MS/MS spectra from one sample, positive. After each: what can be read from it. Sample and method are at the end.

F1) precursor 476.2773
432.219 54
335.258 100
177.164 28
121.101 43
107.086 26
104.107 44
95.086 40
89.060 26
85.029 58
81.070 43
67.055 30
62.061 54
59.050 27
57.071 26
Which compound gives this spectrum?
Fragments are those of a lysophosphatidylethanolamine. Mass fits LPE 18:3, C23H42NO7P, as [M+H]+. The chain is known only by its carbons and double bonds. tR 1322 s.
Fragment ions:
- m/z 57.071 C4H9+
- m/z 59.050 C3H7O+
- m/z 62.061 C2H8NO+
- m/z 67.055 C5H7+
- m/z 81.070 C6H9+
- m/z 85.029 C4H5O2+
- m/z 89.060 C4H9O2+
- m/z 95.086 C7H11+
- m/z 107.086 C8H11+
- m/z 121.101 C9H13+
- m/z 177.164 C13H21+
- m/z 335.258 C21H35O3+ (loss of C2H8NO4P)

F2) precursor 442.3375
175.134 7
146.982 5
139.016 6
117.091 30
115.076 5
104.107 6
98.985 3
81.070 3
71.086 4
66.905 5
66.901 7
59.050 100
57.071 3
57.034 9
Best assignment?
PPG (7), CC(O)COC(C)COC(C)COC(C)COC(C)COC(C)COC(C)CO or a close isomer (C21H44O8, [M+NH4]+). Class: Organooxygen compounds. Confidence 0.90. tR 1322 s.
Chance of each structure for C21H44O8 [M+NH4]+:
- PPG (7), CC(O)COC(C)COC(C)COC(C)COC(C)COC(C)COC(C)CO: 33%
- CC(O)COCC(C)OCC(C)OCC(C)OCC(C)OCC(C)OCC(C)O: 6%
- something else: 61%
Fragment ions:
- m/z 57.034 C3H5O+
- m/z 59.050 C3H7O+
- m/z 71.086 C5H11+
- m/z 115.076 C6H11O2+
- m/z 117.091 C6H13O2+
- m/z 175.134 C9H19O3+

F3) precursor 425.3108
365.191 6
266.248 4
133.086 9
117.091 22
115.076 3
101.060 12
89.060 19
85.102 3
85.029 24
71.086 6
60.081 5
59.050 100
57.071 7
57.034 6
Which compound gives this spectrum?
PPG (7), CC(O)COC(C)COC(C)COC(C)COC(C)COC(C)COC(C)CO or a close isomer (C21H44O8, [M+H]+). Class: Organooxygen compounds. Confidence 0.92. tR 1323 s.
Chance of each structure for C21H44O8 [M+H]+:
- PPG (7), CC(O)COC(C)COC(C)COC(C)COC(C)COC(C)COC(C)CO: 36%
- CC(O)COCC(C)OCC(C)OCC(C)OCC(C)OCC(C)OCC(C)O: 3%
- something else: 61%
Fragment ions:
- m/z 57.034 C3H5O+
- m/z 57.071 C4H9+
- m/z 59.050 C3H7O+
- m/z 71.086 C5H11+
- m/z 85.029 C4H5O2+
- m/z 89.060 C4H9O2+
- m/z 101.060 C5H9O2+
- m/z 117.091 C6H13O2+
- m/z 133.086 C6H13O3+

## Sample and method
Organism: Bathymodiolus childressi
Mass spectrometer: Q Exactive
Preparation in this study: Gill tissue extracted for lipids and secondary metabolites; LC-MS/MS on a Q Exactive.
Run details: material: gill tissue
Project: Bathymodiolus comp
MassIVE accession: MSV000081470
